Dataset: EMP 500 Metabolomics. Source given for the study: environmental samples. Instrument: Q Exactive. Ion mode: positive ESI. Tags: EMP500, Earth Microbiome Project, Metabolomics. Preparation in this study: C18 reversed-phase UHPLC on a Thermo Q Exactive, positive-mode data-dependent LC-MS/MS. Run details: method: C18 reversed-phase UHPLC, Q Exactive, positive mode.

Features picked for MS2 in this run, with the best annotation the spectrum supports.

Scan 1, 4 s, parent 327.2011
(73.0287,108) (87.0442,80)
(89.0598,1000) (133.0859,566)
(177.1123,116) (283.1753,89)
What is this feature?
The ion is C14H31O8+. Class: Organooxygen compounds. Confidence 1.00.
Fragment ions: 73.0287 = C3H5O2+ | 87.0442 = C4H7O2+ | 89.0598 = C4H9O2+ | 133.0859 = C6H13O3+ | 177.1123 = C8H17O4+ | 283.1753 = C12H27O7+ (loss of C2H4O)

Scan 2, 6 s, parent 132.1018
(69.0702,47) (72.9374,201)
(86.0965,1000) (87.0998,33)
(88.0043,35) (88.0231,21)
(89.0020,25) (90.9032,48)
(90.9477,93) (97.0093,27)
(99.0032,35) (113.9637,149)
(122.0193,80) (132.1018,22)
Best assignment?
Likely formula C6H13NO2 ([M+H]+, ion C6H14NO2+). Class: Carboxylic acids and derivatives. Confidence 0.98.
Fragment ions: 69.0702 = C5H9+ (loss of CH5NO2) | 86.0965 = C5H12N+ (loss of CH2O2) | 132.1018 = precursor
Possible structures for C6H13NO2 [M+H]+ (probability): Leucine, CC(C)CC(N)C(=O)O 29% | Isoleucine, CCC(C)C(N)C(=O)O 12% | Norleucine, CCCCC(N)C(=O)O 5% | something else 54%

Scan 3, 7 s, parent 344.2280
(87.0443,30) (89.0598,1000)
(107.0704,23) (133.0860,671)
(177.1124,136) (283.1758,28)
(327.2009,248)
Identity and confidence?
[M+NH4]+ of C14H30O8: heptaethylene glycol, OCCOCCOCCOCCOCCOCCOCCO. Class: Organooxygen compounds. Confidence 0.96.
Fragment ions: 89.0598 = C4H9O2+ (*CCOCCO) | 133.0860 = C6H13O3+ (*CCOCCOCCO) | 177.1124 = C8H17O4+ (*CCOCCOCCOCCO) | 327.2009 = C14H31O8+ (loss of NH3)
Possible structures for C14H30O8 [M+NH4]+ (probability): heptaethylene glycol, OCCOCCOCCOCCOCCOCCOCCO 96% | something else 4%

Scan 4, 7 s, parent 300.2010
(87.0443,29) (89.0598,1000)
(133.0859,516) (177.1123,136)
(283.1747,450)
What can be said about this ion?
[M+NH4]+ of C12H26O7: Hexaethylene glycol, OCCOCCOCCOCCOCCOCCO. Class: Organooxygen compounds. Confidence 0.95.
Fragment ions: 89.0598 = C4H9O2+ (*CCOCCO) | 133.0859 = C6H13O3+ (*CCOCCOCCO) | 283.1747 = C12H27O7+ (loss of NH3)
Possible structures for C12H26O7 [M+NH4]+ (probability): Hexaethylene glycol, OCCOCCOCCOCCOCCOCCO 95% | something else 5%

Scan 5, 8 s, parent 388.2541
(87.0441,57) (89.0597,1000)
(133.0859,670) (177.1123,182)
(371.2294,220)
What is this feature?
Octaethylene glycol, OCCOCCOCCOCCOCCOCCOCCOCCO or a close isomer (C16H34O9, [M+NH4]+). Class: Organooxygen compounds. Confidence 0.92.
Fragment ions: 87.0441 = C4H7O2+ | 89.0597 = C4H9O2+ | 133.0859 = C6H13O3+ | 177.1123 = C8H17O4+ | 371.2294 = C16H35O9+ (loss of NH3)
Possible structures for C16H34O9 [M+NH4]+ (probability): Octaethylene glycol, OCCOCCOCCOCCOCCOCCOCCOCCO 45% | something else 55%

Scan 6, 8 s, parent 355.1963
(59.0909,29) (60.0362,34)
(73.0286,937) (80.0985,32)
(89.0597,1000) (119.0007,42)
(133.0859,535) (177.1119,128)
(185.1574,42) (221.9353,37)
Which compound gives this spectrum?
Likely formula C15H30O9 ([M+H]+, ion C15H31O9+). Class: Carboxylic acids and derivatives. Confidence 0.98.
Fragment ions: 73.0286 = C3H5O2+ | 89.0597 = C4H9O2+ | 133.0859 = C6H13O3+ | 177.1119 = C8H17O4+
Possible structures for C15H30O9 [M+H]+ (probability): O=COCCOCCOCCOCCOCCOCCOCCO (in silico) 22% | something else 78%

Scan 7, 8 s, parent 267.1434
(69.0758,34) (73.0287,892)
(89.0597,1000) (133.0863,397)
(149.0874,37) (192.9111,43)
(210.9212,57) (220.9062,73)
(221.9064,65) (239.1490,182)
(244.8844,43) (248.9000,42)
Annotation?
Likely formula C11H22O7 ([M+H]+, ion C11H23O7+). Class: Carboxylic acids and derivatives. Confidence 0.99.
Fragment ions: 73.0287 = C3H5O2+ | 89.0597 = C4H9O2+ | 133.0863 = C6H13O3+ | 239.1490 = C10H23O6+ (loss of CO)
Possible structures for C11H22O7 [M+H]+ (probability): O=COCCOCCOCCOCCOCCO (in silico) 22% | something else 78%

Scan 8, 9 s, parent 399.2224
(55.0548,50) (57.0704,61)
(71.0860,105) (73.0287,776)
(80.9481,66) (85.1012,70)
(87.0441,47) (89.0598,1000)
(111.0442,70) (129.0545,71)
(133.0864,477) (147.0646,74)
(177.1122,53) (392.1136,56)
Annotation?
Likely formula C17H34O10 ([M+H]+, ion C17H35O10+). Confidence 0.92.
Fragment ions: 55.0548 = C4H7+ | 57.0704 = C4H9+ | 71.0860 = C5H11+ | 73.0287 = C3H5O2+ | 85.1012 = C6H13+ | 87.0441 = C4H7O2+ | 89.0598 = C4H9O2+ | 111.0442 = C6H7O2+ | 129.0545 = C6H9O3+ | 133.0864 = C6H13O3+ | 147.0646 = C6H11O4+ | 177.1122 = C8H17O4+
Possible structures for C17H34O10 [M+H]+ (probability): O=COCCOCCOCCOCCOCCOCCOCCOCCO (in silico) 17% | O=C(O)CCOCCOCCOCCOCCOCCOCCOCCO 15% | something else 68%

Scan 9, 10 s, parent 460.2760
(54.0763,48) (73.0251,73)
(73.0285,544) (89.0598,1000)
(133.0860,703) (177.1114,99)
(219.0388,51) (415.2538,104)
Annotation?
Likely formula C19H38O11 ([M+NH4]+, ion C19H42NO11+). Class: Carboxylic acids and derivatives. Confidence 0.91.
Fragment ions: 73.0285 = C3H5O2+ | 89.0598 = C4H9O2+ | 133.0860 = C6H13O3+ | 177.1114 = C8H17O4+ | 415.2538 = C18H39O10+ (loss of CH3NO)
Possible structures for C19H38O11 [M+NH4]+ (probability): O=COCCOCCOCCOCCOCCOCCOCCOCCOCCO (in silico) 21% | something else 79%

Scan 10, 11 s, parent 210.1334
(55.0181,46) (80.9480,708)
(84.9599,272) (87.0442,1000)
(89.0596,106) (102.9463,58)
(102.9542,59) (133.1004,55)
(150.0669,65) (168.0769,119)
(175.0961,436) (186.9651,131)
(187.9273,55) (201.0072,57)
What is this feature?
Likely formula C8H16O5 ([M+NH4]+, ion C8H20NO5+). Confidence 0.95.
Fragment ions: 55.0181 = C3H3O+ | 87.0442 = C4H7O2+ | 89.0596 = C4H9O2+ | 175.0961 = C8H15O4+ (loss of H2O + NH3)
Possible structures for C8H16O5 [M+NH4]+ (probability): 2-[2-[2-(2-hydroxyethoxy)ethoxy]ethoxy]acetaldehyde, O=CCOCCOCCOCCO 17% | 2-(2-hydroxyethoxy)ethyl 4-hydroxybutanoate, O=C(CCCO)OCCOCCO 13% | something else 70%

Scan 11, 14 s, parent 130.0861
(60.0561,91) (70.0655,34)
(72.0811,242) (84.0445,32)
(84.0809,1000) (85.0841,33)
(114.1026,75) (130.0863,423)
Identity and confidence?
The ion is C6H12NO2+. Class: Carboxylic acids and derivatives. May be an in-source fragment. Confidence 1.00.
Fragment ions: 72.0811 = C4H10N+ (loss of C2H2O2) | 84.0809 = C5H10N+ (loss of CH2O2) | 130.0863 = precursor

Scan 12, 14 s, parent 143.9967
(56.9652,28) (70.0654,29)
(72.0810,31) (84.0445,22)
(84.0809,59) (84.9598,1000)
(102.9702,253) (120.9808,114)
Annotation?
No confident match or formula.

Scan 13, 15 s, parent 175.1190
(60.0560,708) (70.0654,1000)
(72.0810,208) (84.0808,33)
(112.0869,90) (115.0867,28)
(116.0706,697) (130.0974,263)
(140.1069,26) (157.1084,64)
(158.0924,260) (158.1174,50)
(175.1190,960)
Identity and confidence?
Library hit: Arginine; C6H14N4O2; [M+H]+; N=C(N)NCCCC(N)C(=O)O. Compound class: Carboxylic acids and derivatives.
Fragment ions: 70.0654 = C4H8N+ | 72.0810 = C4H10N+ | 112.0869 = C5H10N3+ (loss of CH5NO2) | 115.0867 = C5H11N2O+ (loss of CH4N2O) | 116.0706 = C5H10NO2+ (*CCCC(N)C(=O)O) | 130.0974 = C5H12N3O+ (loss of CH3NO) | 157.1084 = C6H13N4O+ (loss of H2O) | 158.0924 = C6H12N3O2+ (loss of NH3) | 175.1190 = precursor

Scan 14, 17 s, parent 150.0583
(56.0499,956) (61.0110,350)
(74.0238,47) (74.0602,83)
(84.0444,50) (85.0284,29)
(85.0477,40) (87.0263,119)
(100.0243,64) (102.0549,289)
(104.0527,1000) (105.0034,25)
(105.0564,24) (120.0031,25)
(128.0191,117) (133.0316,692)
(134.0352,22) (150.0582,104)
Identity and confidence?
Methionine, C5H11NO2S, [M+H]+, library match (level 2). SMILES CSCCC(N)C(=O)O. (Organic acids and derivatives > Carboxylic acids and derivatives).
Fragment ions: 56.0499 = C3H6N+ (loss of C2H6O2S) | 61.0110 = C2H5S+ (loss of C3H7NO2) | 74.0238 = C2H4NO2+ (loss of C3H8S) | 74.0602 = C3H8NO+ (loss of C2H4OS) | 84.0444 = C4H6NO+ (loss of CH6OS) | 85.0284 = C4H5O2+ (loss of CH7NS) | 87.0263 = C4H7S+ (loss of CH5NO2) | 102.0549 = C4H8NO2+ (loss of CH4S) | 104.0527 = C4H10NS+ (loss of CH2O2) | 133.0316 = C5H9O2S+ (loss of NH3) | 150.0582 = precursor

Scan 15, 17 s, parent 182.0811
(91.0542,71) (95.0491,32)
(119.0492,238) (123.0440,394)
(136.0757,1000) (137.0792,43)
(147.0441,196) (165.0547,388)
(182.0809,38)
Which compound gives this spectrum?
Putatively Tyrosine (C9H11NO3, [M+H]+): NC(Cc1ccc(O)cc1)C(=O)O. Class: Organic acids and derivatives / Carboxylic acids and derivatives.
Fragment ions: 91.0542 = C7H7+ (loss of C2H5NO3) | 95.0491 = C6H7O+ (loss of C3H5NO2) | 119.0492 = C8H7O+ (loss of CH5NO2) | 123.0440 = C7H7O2+ (loss of C2H5NO) | 136.0757 = C8H10NO+ (loss of CH2O2) | 147.0441 = C9H7O2+ (loss of H2O + NH3) | 165.0547 = C9H9O3+ (loss of NH3) | 182.0809 = precursor

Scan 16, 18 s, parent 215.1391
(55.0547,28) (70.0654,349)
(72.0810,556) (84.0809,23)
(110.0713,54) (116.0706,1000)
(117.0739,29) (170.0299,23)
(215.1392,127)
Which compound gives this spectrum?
[M+H]+ of Valylproline (C10H18N2O3); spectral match. C1CC(C(=O)O)N(C(=O)C(N)C(C)C)C1. Belongs to Organic acids and derivatives > Carboxylic acids and derivatives.
Fragment ions: 55.0547 = C4H7+ | 70.0654 = C4H8N+ pyrrolinium (proline/pyrrolidine immonium) | 72.0810 = C4H10N+ valine immonium | 84.0809 = C5H10N+ | 116.0706 = C5H10NO2+ (*N1CCCC1C(=O)O) | 215.1392 = precursor

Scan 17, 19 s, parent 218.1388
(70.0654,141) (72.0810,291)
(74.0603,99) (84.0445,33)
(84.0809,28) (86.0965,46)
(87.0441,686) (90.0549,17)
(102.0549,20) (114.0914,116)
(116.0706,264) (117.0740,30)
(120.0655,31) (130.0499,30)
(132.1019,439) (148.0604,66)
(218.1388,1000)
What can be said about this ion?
The ion is C10H20NO4+. Confidence 0.99.
Fragment ions: 70.0654 = C4H8N+ | 72.0810 = C4H10N+ | 74.0603 = C3H8NO+ | 84.0445 = C4H6NO+ | 84.0809 = C5H10N+ | 86.0965 = C5H12N+ | 87.0441 = C4H7O2+ | 114.0914 = C6H12NO+ | 116.0706 = C5H10NO2+ | 120.0655 = C4H10NO3+ (loss of C6H10O) | 130.0499 = C5H8NO3+ (loss of C5H12O) | 132.1019 = C6H14NO2+ (loss of C4H6O2) | 148.0604 = C5H10NO4+ (loss of C5H10) | 218.1388 = precursor
Possible structures for C10H20NO4 [M]+ (probability): 4-[3-carboxypropyl(dimethyl)azaniumyl]butanoate, C[N+](C)(CCCC(=O)O)CCCC(=O)O 11% | something else 89%

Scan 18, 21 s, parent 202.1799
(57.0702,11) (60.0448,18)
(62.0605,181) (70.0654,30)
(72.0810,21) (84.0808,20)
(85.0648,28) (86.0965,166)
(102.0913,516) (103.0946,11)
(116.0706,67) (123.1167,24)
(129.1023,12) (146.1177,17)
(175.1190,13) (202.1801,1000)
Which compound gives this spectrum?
[M+H]+ of C11H23NO2. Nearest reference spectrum 4-Hydroxy-1-(2-hydroxyethyl)-2,2,6,6-tetramethylpiperidine, CC1(C)CC(O)CC(C)(C)N1CCO; the fit is partial, so an isomer is as likely.
Fragment ions: 62.0605 = C2H8NO+ | 84.0808 = C5H10N+ | 85.0648 = C5H9O+ | 102.0913 = C5H12NO+ | 123.1167 = C9H15+ (loss of C2H9NO2) | 146.1177 = C7H16NO2+ (loss of C4H8) | 202.1801 = precursor

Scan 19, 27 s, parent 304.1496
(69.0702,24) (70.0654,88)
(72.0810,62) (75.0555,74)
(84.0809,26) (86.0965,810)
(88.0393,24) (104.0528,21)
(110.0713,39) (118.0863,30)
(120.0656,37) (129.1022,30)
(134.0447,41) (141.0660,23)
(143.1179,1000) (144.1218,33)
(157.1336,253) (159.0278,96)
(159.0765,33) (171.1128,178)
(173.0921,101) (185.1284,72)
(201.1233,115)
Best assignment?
Likely formula C12H21N3O6 ([M+H]+, ion C12H22N3O6+). Confidence 0.98.
Fragment ions: 70.0654 = C4H8N+ | 72.0810 = C4H10N+ | 75.0555 = C2H7N2O+ | 86.0965 = C5H12N+ | 134.0447 = C4H8NO4+ | 143.1179 = C7H15N2O+ | 157.1336 = C8H17N2O+ | 171.1128 = C8H15N2O2+ | 173.0921 = C7H13N2O3+ | 185.1284 = C9H17N2O2+ | 201.1233 = C9H17N2O3+
Possible structures for C12H21N3O6 [M+H]+ (probability): Gly-Ile-Asp, CCC(C)C(NC(=O)CN)C(=O)NC(CC(=O)O)C(=O)O 10% | Gly-Leu-Asp, CC(C)CC(NC(=O)CN)C(=O)NC(CC(=O)O)C(=O)O 6% | something else 84%

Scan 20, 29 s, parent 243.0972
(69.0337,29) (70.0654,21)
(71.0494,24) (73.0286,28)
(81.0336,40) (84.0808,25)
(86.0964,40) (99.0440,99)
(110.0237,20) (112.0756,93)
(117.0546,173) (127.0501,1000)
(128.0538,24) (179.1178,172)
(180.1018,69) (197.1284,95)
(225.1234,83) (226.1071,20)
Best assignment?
Level 3: C10H14N2O5 | [M+H]+ | Thymidine or isomer | Cc1cn(C2CC(O)C(CO)O2)c(=O)[nH]c1=O. Class: Nucleosides, nucleotides, and analogues / Pyrimidine nucleosides.
Fragment ions: 69.0337 = C4H5O+ | 71.0494 = C4H7O+ | 73.0286 = C3H5O2+ | 81.0336 = C5H5O+ | 99.0440 = C5H7O2+ | 110.0237 = C5H4NO2+ | 117.0546 = C5H9O3+ | 127.0501 = C5H7N2O2+
